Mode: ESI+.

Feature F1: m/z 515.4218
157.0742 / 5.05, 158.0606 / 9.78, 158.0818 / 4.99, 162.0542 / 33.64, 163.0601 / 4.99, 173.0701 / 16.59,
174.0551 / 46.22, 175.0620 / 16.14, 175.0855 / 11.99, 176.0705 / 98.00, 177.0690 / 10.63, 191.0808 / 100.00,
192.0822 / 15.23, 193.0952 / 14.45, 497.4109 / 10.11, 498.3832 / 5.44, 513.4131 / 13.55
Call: Likely formula C32H54N2O3 ([M+H]+, ion C32H55N2O3+). RT 605 s.
Chance of each structure for C32H54N2O3 [M+H]+: CCCCCCCCCCCCCCCCCCCCCC(=O)NCCc1c[nH]c2ccc(O)c(O)c12 (in silico), p=8% | CCCCCCCCCCCCCCCCCCCCCC(=O)NCCc1c[nH]c2cc(O)c(O)cc12 (in silico), p=6% | other, p=86%
Fragment ions: 497.4109 C32H53N2O2+ (loss of H2O) | 191.0808 C10H11N2O2+ | 177.0690 C14H9+ | 176.0705 C10H10NO2+ | 175.0855 C10H11N2O+ | 175.0620 C10H9NO2+• | 174.0551 C10H8NO2+ | 173.0701 C10H9N2O+ | 162.0542 C9H8NO2+ | 158.0818 C7H12NO3+ | 158.0606 C10H8NO+

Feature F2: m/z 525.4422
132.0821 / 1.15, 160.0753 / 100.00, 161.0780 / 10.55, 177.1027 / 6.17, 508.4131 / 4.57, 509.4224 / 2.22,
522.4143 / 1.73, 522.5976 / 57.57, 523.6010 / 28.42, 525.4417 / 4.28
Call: Likely formula C34H56N2O2 ([M+H]+, ion C34H57N2O2+). Likely class: Indoles and derivatives. RT 606 s.
Fragment ions: 525.4417 precursor | 508.4131 C34H54NO2+ (loss of NH3) | 177.1027 C10H13N2O+ | 160.0753 C10H10NO+

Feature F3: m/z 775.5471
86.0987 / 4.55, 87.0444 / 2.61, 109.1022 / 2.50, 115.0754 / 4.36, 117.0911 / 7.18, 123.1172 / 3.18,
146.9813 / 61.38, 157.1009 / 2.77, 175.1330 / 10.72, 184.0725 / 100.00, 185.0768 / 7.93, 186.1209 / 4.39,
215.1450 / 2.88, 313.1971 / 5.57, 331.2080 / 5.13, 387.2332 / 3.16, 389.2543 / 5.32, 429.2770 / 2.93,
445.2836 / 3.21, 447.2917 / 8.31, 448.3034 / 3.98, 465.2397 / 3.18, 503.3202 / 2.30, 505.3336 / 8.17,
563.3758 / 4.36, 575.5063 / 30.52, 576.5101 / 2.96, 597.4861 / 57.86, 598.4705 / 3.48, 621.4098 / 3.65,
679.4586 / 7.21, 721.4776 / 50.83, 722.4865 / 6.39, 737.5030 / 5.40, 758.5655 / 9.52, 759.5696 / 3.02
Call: Not annotated. RT 610 s.

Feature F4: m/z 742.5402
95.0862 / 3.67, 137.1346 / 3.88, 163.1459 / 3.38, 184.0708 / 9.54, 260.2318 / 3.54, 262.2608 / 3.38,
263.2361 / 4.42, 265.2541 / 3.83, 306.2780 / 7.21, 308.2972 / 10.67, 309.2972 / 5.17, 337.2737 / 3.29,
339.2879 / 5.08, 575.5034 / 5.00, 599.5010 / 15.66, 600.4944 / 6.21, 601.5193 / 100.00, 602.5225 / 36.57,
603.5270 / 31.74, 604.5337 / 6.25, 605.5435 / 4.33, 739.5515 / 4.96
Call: Composition C41H77NO8P+; not identified further. RT 612 s.
Fragment ions: 601.5193 C39H69O4+ | 599.5010 C39H67O4+ | 575.5034 C37H67O4+ | 339.2879 C21H39O3+ | 306.2780 C20H36NO+ | 263.2361 C18H31O+

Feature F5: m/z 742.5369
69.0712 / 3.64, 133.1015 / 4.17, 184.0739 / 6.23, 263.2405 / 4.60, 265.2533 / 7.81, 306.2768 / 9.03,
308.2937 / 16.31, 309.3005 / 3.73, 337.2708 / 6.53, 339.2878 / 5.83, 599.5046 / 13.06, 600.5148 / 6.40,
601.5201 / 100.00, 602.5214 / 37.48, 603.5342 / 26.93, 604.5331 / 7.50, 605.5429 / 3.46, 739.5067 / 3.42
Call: Composition C41H77NO8P+; not identified further. Likely class: Glycerophospholipids. RT 613 s.
Fragment ions: 603.5342 C39H71O4+ | 601.5201 C39H69O4+ | 599.5046 C39H67O4+ | 339.2878 C21H39O3+ | 308.2937 C20H38NO+ | 306.2768 C20H36NO+ | 265.2533 C18H33O+ | 184.0739 C5H15NO4P+ | 133.1015 C10H13+

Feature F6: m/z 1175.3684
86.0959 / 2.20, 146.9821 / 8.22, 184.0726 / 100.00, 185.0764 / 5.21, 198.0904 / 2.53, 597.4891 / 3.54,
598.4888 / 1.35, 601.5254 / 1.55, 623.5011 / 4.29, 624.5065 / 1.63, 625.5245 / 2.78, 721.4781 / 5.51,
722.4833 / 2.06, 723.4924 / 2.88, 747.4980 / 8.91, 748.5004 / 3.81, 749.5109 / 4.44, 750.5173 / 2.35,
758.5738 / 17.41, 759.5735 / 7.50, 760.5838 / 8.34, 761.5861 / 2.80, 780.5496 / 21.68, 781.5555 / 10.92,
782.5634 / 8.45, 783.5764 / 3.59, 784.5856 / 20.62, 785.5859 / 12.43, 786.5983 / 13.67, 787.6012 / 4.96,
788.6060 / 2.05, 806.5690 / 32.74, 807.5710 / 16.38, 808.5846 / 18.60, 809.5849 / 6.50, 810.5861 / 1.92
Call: Unassigned. RT 614 s.

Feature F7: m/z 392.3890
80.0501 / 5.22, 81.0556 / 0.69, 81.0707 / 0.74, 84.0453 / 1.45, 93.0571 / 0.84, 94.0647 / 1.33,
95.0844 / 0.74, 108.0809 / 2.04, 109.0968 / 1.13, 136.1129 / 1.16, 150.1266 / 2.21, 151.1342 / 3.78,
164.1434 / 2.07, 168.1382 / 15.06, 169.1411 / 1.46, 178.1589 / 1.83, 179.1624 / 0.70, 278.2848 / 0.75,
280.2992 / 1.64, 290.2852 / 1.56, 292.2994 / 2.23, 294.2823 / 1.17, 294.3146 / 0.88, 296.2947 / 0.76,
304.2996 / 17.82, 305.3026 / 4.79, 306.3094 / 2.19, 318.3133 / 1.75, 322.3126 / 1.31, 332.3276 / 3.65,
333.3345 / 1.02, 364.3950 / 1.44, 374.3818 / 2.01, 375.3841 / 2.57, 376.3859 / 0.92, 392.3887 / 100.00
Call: Likely formula C26H49NO ([M+H]+, ion C26H50NO+). RT 631 s.
Fragment ions: 392.3887 precursor | 364.3950 C25H50N+ (loss of CO) | 318.3133 C22H40N+ (loss of C4H10O) | 304.2996 C21H38N+ (loss of C5H12O) | 296.2947 C19H38NO+ (loss of C7H12) | 294.3146 C20H40N+ (loss of C6H10O) | 292.2994 C20H38N+ | 290.2852 C20H36N+ | 280.2992 C19H38N+ | 278.2848 C19H36N+ | 178.1589 C12H20N+ | 168.1382 C10H18NO+ | 164.1434 C11H18N+ | 150.1266 C10H16N+ | 108.0809 C7H10N+ | 95.0844 C7H11+ | 94.0647 C6H8N+ | 80.0501 C5H6N+

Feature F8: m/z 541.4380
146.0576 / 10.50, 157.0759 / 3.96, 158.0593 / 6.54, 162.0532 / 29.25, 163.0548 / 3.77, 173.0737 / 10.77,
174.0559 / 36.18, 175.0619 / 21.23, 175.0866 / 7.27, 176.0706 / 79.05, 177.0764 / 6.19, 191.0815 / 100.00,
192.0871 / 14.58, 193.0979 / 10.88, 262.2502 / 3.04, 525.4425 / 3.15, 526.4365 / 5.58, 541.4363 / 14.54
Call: Unknown. RT 635 s.

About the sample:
Source given for the study: food metagenome
MS platform: maXis
This injection: food category: food_source_plant; method: C18 reverse phase UHPLC, ESI positive, Bruker maXis impact HD; extract: ethanol-water (19:1); setting: solid material, frozen; material: Brazil_nuts
Title: GFOP - Food - Beverage - Data set 1
